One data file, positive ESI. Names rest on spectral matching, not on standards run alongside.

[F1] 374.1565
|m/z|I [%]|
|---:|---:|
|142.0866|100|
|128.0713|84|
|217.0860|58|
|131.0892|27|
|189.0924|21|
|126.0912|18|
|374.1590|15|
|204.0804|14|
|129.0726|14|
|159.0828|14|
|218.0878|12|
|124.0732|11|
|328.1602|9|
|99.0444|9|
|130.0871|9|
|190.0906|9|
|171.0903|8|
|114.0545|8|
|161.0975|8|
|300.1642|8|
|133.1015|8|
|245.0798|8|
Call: Ion formula C20H24NO6+; adduct and structure open. Likely class: Coumarins and derivatives. Retention time: 4.3 min.
Peaks: 374.1590 = precursor; 245.0798 = C14H13O4+; 217.0860 = C13H13O3+; 204.0804 = C15H10N+; 189.0924 = C12H13O2+; 161.0975 = C11H13O+; 159.0828 = C11H11O+; 142.0866 = C7H12NO2+; 133.1015 = C10H13+; 130.0871 = C6H12NO2+; 128.0713 = C6H10NO2+; 126.0912 = C7H12NO+; 114.0545 = C5H8NO2+; 99.0444 = C5H7O2+

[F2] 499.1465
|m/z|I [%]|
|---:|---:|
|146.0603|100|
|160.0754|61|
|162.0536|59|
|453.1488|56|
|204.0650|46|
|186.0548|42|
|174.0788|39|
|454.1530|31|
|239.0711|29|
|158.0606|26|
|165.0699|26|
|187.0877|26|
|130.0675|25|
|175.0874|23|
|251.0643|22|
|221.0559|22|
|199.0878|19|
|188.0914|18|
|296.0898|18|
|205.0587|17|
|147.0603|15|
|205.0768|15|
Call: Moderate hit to EiM07-29406, O=C(COc1ccc2c(-c3ccccc3)cc(=O)oc2c1)NC(Cc1c[nH]c2ccc(O)cc12)C(=O)O; C28H22N2O7 as [M+H]+. The formula is firmer than the structure. Belongs to Neoflavonoids. Retention time: 4.6 min.
Peaks: 453.1488 = C27H21N2O5+ loss of CH2O2; 239.0711 = C15H11O3+; 221.0559 = C10H9N2O4+; 205.0768 = C14H9N2+; 204.0650 = C11H10NO3+; 199.0878 = C12H11N2O+; 187.0877 = C11H11N2O+; 186.0548 = C11H8NO2+; 175.0874 = C10H11N2O+; 165.0699 = C13H9+; 160.0754 = C10H10NO+; 158.0606 = C10H8NO+; 146.0603 = C9H8NO+

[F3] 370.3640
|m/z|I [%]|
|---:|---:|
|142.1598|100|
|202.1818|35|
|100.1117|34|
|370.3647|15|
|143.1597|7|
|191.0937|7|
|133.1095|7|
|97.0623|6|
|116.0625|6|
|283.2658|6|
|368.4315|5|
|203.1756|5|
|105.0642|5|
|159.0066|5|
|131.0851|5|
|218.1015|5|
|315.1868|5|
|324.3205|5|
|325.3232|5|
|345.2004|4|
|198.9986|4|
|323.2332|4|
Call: C23H48NO2+; most likely C23H47NO2 as [M+H]+. No structure assigned. Retention time: 6.1 min.
Chance of each structure for C23H47NO2 [M+H]+: CCCCCCCCCCCCOC(=O)CCN(CCCC)CCCC (in silico) 15%; not listed 85%
Peaks: 370.3647 = precursor; 283.2658 = C18H35O2+ loss of C5H13N; 202.1818 = C11H24NO2+; 142.1598 = C9H20N+; 100.1117 = C6H14N+

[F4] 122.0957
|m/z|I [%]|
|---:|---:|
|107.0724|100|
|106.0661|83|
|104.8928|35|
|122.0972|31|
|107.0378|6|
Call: C8H12N+; most likely C8H11N as [M+H]+. No structure assigned. Retention time: 7.7 min.
Chance of each structure for C8H11N [M+H]+: N,N-Dimethylaniline, CN(C)c1ccccc1 48%; not listed 52%
Peaks: 122.0972 = precursor; 106.0661 = C7H8N+ loss of CH4

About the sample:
Acquired on: maXis
Sample metadata: run type: standard; material: natural product library compound MLS001140964; method: Bruker maXis qTOF, positive ESI, C18 reversed phase LC-MS/MS
Project: NIH Natural Products Library
